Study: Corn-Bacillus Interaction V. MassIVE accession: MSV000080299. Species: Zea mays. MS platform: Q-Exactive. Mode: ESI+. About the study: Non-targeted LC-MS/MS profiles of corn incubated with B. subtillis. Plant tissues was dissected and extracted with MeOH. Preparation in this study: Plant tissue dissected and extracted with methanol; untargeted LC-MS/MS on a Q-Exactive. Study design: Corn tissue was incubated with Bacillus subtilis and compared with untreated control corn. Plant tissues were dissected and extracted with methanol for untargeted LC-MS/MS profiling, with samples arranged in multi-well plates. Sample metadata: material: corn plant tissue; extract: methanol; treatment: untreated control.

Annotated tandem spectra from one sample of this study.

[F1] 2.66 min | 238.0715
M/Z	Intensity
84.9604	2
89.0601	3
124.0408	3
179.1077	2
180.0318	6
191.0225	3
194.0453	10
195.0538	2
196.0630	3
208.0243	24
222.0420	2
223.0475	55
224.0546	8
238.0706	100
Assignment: Ion C11H12NO5+; neutral C11H11NO5, RDBE 7; structure open.
Assigned peaks: 194.0453: C9H8NO4+ (C2H4O lost); 208.0243: C9H6NO5+ (C2H6 lost); 223.0475: C10H9NO5+•; 224.0546: C10H10NO5+ (CH2 lost); 238.0706: C11H12NO5+ (precursor)

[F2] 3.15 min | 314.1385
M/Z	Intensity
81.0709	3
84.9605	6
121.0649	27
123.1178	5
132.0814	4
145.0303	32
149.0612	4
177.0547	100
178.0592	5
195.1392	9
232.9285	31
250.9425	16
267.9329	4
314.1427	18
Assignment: Ion formula C18H20NO4+; adduct and structure open. Likely class: Phenols.
Assigned peaks: 121.0649: C8H9O+; 123.1178: C9H15+; 177.0547: C10H9O3+

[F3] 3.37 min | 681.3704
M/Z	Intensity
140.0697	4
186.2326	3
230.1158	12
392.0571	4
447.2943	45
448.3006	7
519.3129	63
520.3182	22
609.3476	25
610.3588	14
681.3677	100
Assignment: Formula C38H45FN8O3 ([M+H]+), rings plus double bonds: 20. No structure assigned.
Assigned peaks: 447.2943: C28H36FN4+; 610.3588: C37H45FN5O2+ (CHN3O lost); 681.3677: C38H46FN8O3+ (precursor)

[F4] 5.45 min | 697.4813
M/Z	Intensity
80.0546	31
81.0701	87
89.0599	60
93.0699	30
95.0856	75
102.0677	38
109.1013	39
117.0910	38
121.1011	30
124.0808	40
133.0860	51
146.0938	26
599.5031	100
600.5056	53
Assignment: C39H70O8P+; most likely C39H69O8P as [M+H]+. No structure assigned. Likely class: Glycerophospholipids.
Assigned peaks: 81.0701: C6H9+; 93.0699: C7H9+; 95.0856: C7H11+; 109.1013: C8H13+; 117.0910: C6H13O2+; 121.1011: C9H13+; 599.5031: C39H67O4+ (H3PO4 lost)
